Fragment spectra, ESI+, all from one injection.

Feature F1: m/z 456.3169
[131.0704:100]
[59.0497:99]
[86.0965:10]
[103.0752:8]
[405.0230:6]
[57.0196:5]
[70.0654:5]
C21H46NO9+; most likely C21H42O9 as [M+NH4]+. No structure assigned. (p = 0.97). Retention 4.2 min.
Candidates for C21H42O9 [M+NH4]+, with the chance of each: CC(O)COC(C)COC(C)COC(C)COC(C)COC(C)COC(C)C(=O)O (in silico) (15%); CC(O)COC(C)COC(C)COC(C)COC(C)COC(C)COCCC(=O)O (5%); other (80%)
Peaks: 59.0497 C3H7O+; 103.0752 C5H11O2+; 131.0704 C6H11O3+

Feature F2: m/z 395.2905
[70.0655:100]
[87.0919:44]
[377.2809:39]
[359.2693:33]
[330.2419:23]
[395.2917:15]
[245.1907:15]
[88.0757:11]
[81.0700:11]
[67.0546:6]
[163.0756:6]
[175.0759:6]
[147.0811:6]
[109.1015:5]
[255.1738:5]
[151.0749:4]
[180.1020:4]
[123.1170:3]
C22H39N2O4+; most likely C22H38N2O4 as [M+H]+. No structure assigned. (p = 0.84). Retention 4.4 min.
Peaks: 67.0546 C5H7+; 70.0655 C4H8N+; 81.0700 C6H9+; 87.0919 C4H11N2+; 88.0757 C4H10NO+; 109.1015 C8H13+; 147.0811 C10H11O+; 151.0749 C9H11O2+; 163.0756 C10H11O2+; 175.0759 C11H11O2+; 245.1907 C17H25O+; 330.2419 C21H32NO2+ (CH7NO2 lost); 359.2693 C22H35N2O2+ (2 H2O lost); 377.2809 C22H37N2O3+ (H2O lost); 395.2917 C22H39N2O4+ (precursor)

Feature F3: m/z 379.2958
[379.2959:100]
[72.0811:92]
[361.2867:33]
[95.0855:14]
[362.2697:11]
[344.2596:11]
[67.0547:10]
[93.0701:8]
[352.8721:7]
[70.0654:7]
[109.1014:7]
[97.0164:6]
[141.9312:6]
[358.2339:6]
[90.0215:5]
Composition C22H39N2O3+; not identified further. (p = 0.99). Retention 4.4 min.
Peaks: 67.0547 C5H7+; 70.0654 C4H8N+; 72.0811 C4H10N+; 93.0701 C7H9+; 95.0855 C7H11+; 109.1014 C8H13+; 344.2596 C22H34NO2+ (H2O + NH3 lost); 361.2867 C22H37N2O2+ (H2O lost); 362.2697 C22H36NO3+ (NH3 lost); 379.2959 C22H39N2O3+ (precursor)

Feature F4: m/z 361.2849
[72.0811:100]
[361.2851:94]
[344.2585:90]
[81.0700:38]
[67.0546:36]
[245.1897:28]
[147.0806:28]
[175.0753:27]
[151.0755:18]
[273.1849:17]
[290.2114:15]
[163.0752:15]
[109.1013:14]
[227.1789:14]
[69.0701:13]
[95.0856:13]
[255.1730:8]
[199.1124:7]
Composition C22H37N2O2+; not identified further. (p = 0.99). Retention 4.5 min.
Peaks: 67.0546 C5H7+; 69.0701 C5H9+; 72.0811 C4H10N+; 81.0700 C6H9+; 95.0856 C7H11+; 109.1013 C8H13+; 147.0806 C10H11O+; 151.0755 C9H11O2+; 163.0752 C10H11O2+; 175.0753 C11H11O2+; 227.1789 C17H23+; 245.1897 C17H25O+; 273.1849 C18H25O2+ (C4H12N2 lost); 290.2114 C18H28NO2+ (C4H9N lost); 344.2585 C22H34NO2+ (NH3 lost); 361.2851 C22H37N2O2+ (precursor)

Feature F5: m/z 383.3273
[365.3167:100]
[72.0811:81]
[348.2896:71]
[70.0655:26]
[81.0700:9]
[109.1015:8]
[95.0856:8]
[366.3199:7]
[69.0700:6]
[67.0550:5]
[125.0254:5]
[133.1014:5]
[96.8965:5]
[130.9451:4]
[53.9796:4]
C22H43N2O3+; most likely C22H42N2O3 as [M+H]+. No structure assigned. (p = 0.96). Retention 4.5 min.
Peaks: 67.0550 C5H7+; 69.0700 C5H9+; 70.0655 C4H8N+; 72.0811 C4H10N+; 81.0700 C6H9+; 95.0856 C7H11+; 109.1015 C8H13+; 133.1014 C10H13+; 348.2896 C22H38NO2+ (H2O + NH3 lost); 365.3167 C22H41N2O2+ (H2O lost)

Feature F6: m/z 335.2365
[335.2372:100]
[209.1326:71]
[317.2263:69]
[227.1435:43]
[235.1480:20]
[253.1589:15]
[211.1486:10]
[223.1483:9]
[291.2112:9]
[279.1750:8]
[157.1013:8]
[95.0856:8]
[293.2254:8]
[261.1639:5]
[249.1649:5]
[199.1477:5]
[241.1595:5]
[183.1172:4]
Ion formula probably C24H31O+. (p = 0.85). Retention 4.5 min.
Peaks: 95.0856 C7H11+; 157.1013 C12H13+; 183.1172 C14H15+; 199.1477 C15H19+; 209.1326 C16H17+; 211.1486 C16H19+; 223.1483 C17H19+; 227.1435 C16H19O+; 235.1480 C18H19+; 241.1595 C17H21O+ (C7H10 lost); 249.1649 C19H21+ (C5H10O lost); 253.1589 C18H21O+ (C6H10 lost); 261.1639 C20H21+ (C4H10O lost); 279.1750 C20H23O+ (C4H8 lost); 291.2112 C22H27+ (C2H4O lost); 317.2263 C24H29+ (H2O lost); 335.2372 C24H31O+ (precursor)

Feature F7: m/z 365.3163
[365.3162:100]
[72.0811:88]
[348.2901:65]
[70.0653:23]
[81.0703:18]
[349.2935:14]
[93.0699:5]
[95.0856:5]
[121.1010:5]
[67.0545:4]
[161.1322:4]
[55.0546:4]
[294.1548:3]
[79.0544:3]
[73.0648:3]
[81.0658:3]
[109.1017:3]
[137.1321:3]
Composition C22H41N2O2+; not identified further. (p = 0.99). Retention 4.5 min.
Peaks: 55.0546 C4H7+; 67.0545 C5H7+; 70.0653 C4H8N+; 72.0811 C4H10N+; 81.0703 C6H9+; 93.0699 C7H9+; 95.0856 C7H11+; 121.1010 C9H13+; 161.1322 C12H17+; 348.2901 C22H38NO2+ (NH3 lost); 365.3162 C22H41N2O2+ (precursor)

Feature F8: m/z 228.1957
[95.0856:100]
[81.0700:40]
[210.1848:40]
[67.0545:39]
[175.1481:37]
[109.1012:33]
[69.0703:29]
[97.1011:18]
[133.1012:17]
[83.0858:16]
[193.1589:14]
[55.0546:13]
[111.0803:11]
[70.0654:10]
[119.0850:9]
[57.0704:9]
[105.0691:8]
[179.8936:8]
Composition C13H26NO2+; not identified further. (p = 1.00). Retention 4.6 min.
Peaks: 55.0546 C4H7+; 57.0704 C4H9+; 67.0545 C5H7+; 69.0703 C5H9+; 81.0700 C6H9+; 83.0858 C6H11+; 95.0856 C7H11+; 97.1011 C7H13+; 105.0691 C8H9+; 109.1012 C8H13+; 111.0803 C7H11O+; 119.0850 C9H11+; 133.1012 C10H13+ (C3H13NO2 lost); 175.1481 C13H19+ (2 H2O + NH3 lost); 193.1589 C13H21O+ (H2O + NH3 lost); 210.1848 C13H24NO+ (H2O lost)

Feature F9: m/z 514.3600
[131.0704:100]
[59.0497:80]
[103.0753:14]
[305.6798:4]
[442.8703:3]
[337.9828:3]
C24H52NO10+; most likely C24H48O10 as [M+NH4]+. No structure assigned. (p = 0.97). Retention 4.6 min.
Candidates for C24H48O10 [M+NH4]+, with the chance of each: CC(O)COC(C)COC(C)COC(C)COC(C)COC(C)COC(C)COC(C)C(=O)O (in silico) (16%); CC(O)COC(C)COC(C)COC(C)C(=O)OC(C)COC(C)COC(C)COC(C)CO (8%); CC(O)COC(C)COC(C)COC(C)COC(C)COC(C)COC(C)COCCC(=O)O (4%); other (72%)
Peaks: 59.0497 C3H7O+; 103.0753 C5H11O2+; 131.0704 C6H11O3+

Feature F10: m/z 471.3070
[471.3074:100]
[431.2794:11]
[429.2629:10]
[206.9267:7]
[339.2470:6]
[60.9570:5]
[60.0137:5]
Unknown. Retention 4.7 min.

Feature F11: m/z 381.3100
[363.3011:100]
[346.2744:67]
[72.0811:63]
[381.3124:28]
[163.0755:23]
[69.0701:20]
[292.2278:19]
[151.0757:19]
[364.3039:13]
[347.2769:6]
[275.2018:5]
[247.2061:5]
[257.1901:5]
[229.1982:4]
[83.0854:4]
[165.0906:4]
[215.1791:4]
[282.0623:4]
C22H41N2O3+; most likely C22H40N2O3 as [M+H]+. No structure assigned. (p = 0.94). Retention 4.7 min.
Peaks: 69.0701 C5H9+; 72.0811 C4H10N+; 83.0854 C6H11+; 151.0757 C9H11O2+; 163.0755 C10H11O2+; 165.0906 C10H13O2+; 247.2061 C17H27O+; 292.2278 C18H30NO2+ (C4H11NO lost); 346.2744 C22H36NO2+ (H2O + NH3 lost); 363.3011 C22H39N2O2+ (H2O lost); 381.3124 C22H41N2O3+ (precursor)

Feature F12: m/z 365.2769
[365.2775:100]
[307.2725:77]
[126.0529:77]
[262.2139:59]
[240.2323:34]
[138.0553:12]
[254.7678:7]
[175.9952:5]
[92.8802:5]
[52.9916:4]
[M+Na]+ of C19H38N2O3: Lauramidopropyl betaine, CCCCCCCCCCCC(=O)NCCC[N+](C)(C)CC(=O)[O-], or an isomer much like it. Likely class: Carboxylic acids and derivatives. (p = 0.93). Retention 4.8 min.
Candidates for C19H38N2O3 [M+Na]+, with the chance of each: Lauramidopropyl betaine, CCCCCCCCCCCC(=O)NCCC[N+](C)(C)CC(=O)[O-] (93%); other (7%)
Peaks: 126.0529 C4H9NNaO2+; 138.0553 C7H8NO2+; 240.2323 C15H30NO+; 262.2139 C15H29NNaO+; 307.2725 C17H36N2NaO+ (C2H2O2 lost); 365.2775 C19H38N2NaO3+ (precursor)

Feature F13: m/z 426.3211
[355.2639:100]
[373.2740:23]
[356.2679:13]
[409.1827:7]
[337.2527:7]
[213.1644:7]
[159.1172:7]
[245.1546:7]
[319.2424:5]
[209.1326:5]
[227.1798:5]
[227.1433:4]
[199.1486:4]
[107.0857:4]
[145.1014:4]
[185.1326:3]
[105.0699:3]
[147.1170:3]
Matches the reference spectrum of cholic acid. Formula C24H40O5, ion [M+NH4]+, structure C(=O)(O)CCC(C)C1CCC2C3C(O)CC4CC(O)CCC4(C)C3CC(O)C12C. (Lipids and lipid-like molecules > Steroids and steroid derivatives). Retention 4.9 min.
Peaks: 105.0699 C8H9+; 107.0857 C8H11+; 145.1014 C11H13+; 147.1170 C11H15+; 159.1172 C12H15+; 185.1326 C14H17+; 199.1486 C15H19+; 209.1326 C16H17+; 213.1644 C16H21+; 227.1433 C16H19O+; 227.1798 C17H23+; 337.2527 C24H33O+ (H11NO4 lost); 355.2639 C24H35O2+ (H9NO3 lost); 373.2740 C24H37O3+ (2 H2O + NH3 lost)

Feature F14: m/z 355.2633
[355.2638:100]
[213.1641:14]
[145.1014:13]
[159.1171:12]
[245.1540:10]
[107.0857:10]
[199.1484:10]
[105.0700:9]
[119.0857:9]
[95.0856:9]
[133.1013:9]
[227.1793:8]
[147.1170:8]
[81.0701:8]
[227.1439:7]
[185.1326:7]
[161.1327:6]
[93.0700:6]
Composition C24H35O2+; not identified further. Likely class: Steroids and steroid derivatives. (p = 1.00). Retention 4.9 min.
Peaks: 81.0701 C6H9+; 93.0700 C7H9+; 95.0856 C7H11+; 105.0700 C8H9+; 107.0857 C8H11+; 119.0857 C9H11+; 133.1013 C10H13+; 145.1014 C11H13+; 147.1170 C11H15+; 159.1171 C12H15+; 161.1327 C12H17+; 185.1326 C14H17+; 199.1484 C15H19+; 213.1641 C16H21+; 227.1439 C16H19O+; 227.1793 C17H23+; 245.1540 C16H21O2+; 355.2638 C24H35O2+ (precursor)

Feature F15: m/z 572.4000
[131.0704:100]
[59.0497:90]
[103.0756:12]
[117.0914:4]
C27H58NO11+; most likely C27H54O11 as [M+NH4]+. No structure assigned. (p = 0.99). Retention 5.0 min.
Candidates for C27H54O11 [M+NH4]+, with the chance of each: CC(O)COC(C)COC(C)COC(C)COC(C)COC(C)COC(C)COC(C)COC(C)C(=O)O (in silico) (10%); CC(O)COC(C)COC(C)COC(C)C(=O)OC(C)COC(C)COC(C)COC(C)COC(C)CO (8%); CC(O)COC(C)COC(C)COC(C)COC(C)COC(C)COC(C)COC(C)COCCC(=O)O (7%); other (75%)
Peaks: 59.0497 C3H7O+; 103.0756 C5H11O2+; 117.0914 C6H13O2+; 131.0704 C6H11O3+

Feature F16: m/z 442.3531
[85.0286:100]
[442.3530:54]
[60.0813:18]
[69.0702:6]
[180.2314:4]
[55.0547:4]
Lipid: CAR 18:1;O (C25H47NO5, [M+H]+). Retention 5.2 min.
Peaks: 55.0547 C4H7+; 60.0813 C3H10N+; 69.0702 C5H9+; 85.0286 C4H5O2+; 442.3530 C25H48NO5+ (precursor)

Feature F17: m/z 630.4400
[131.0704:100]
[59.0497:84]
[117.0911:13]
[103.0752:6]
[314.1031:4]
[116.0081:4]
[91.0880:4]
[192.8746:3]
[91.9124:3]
C30H64NO12+; most likely C30H60O12 as [M+NH4]+. No structure assigned. (p = 0.95). Retention 5.2 min.
Candidates for C30H60O12 [M+NH4]+, with the chance of each: CC(O)COC(C)COC(C)COC(C)COC(C)COC(C)COC(C)COC(C)COC(C)COC(C)C(=O)O (in silico) (11%); CC(O)COC(C)COC(C)COC(C)COC(C)COC(C)COC(C)COC(C)COC(C)COCCC(=O)O (4%); other (85%)
Peaks: 59.0497 C3H7O+; 103.0752 C5H11O2+; 117.0911 C6H13O2+; 131.0704 C6H11O3+

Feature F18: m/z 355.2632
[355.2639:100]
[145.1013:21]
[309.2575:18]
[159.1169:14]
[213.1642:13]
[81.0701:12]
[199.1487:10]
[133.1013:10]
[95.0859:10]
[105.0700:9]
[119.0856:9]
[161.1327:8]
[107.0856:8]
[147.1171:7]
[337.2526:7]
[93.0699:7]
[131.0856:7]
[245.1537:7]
Composition C24H35O2+; not identified further. Likely class: Steroids and steroid derivatives. (p = 1.00). Retention 5.4 min.
Peaks: 81.0701 C6H9+; 93.0699 C7H9+; 95.0859 C7H11+; 105.0700 C8H9+; 107.0856 C8H11+; 119.0856 C9H11+; 131.0856 C10H11+; 133.1013 C10H13+; 145.1013 C11H13+; 147.1171 C11H15+; 159.1169 C12H15+; 161.1327 C12H17+; 199.1487 C15H19+; 213.1642 C16H21+; 245.1537 C16H21O2+; 309.2575 C23H33+ (CH2O2 lost); 337.2526 C24H33O+ (H2O lost); 355.2639 C24H35O2+ (precursor)

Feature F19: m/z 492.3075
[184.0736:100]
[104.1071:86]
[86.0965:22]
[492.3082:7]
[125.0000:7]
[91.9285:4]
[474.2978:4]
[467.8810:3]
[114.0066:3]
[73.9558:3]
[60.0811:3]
[M+H]+ of LPC 16:2, C24H46NO7P (rule-based lipid annotation). Retention 5.4 min.
Peaks: 86.0965 C5H12N+; 104.1071 C5H14NO+; 125.0000 C2H6O4P+; 184.0736 C5H15NO4P+; 492.3082 C24H47NO7P+ (precursor)

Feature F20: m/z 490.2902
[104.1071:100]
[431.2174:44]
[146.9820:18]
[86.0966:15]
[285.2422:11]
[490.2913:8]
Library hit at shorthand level: LPC 14:0 | C22H46NO7P | [M+Na]+. Branching and the place of the chain on the backbone are not determined. (lysophosphatidylcholine). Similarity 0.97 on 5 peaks. Retention 5.6 min.
Peaks: 86.0966 C5H12N+; 104.1071 C5H14NO+; 146.9820 C2H5NaO4P+; 285.2422 C17H33O3+; 431.2174 C19H37NaO7P+ (C3H9N lost); 490.2913 C22H46NNaO7P+ (precursor)

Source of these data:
Organism: Mus musculus
Instrument: Q Exactive
Preparation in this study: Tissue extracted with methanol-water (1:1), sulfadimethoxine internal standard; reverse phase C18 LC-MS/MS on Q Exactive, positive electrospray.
Material: stomach
Extract: methanol-water (1:1)
Method: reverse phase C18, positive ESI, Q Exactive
Data set: ABX 3D Mouse Plates 1-16
MassIVE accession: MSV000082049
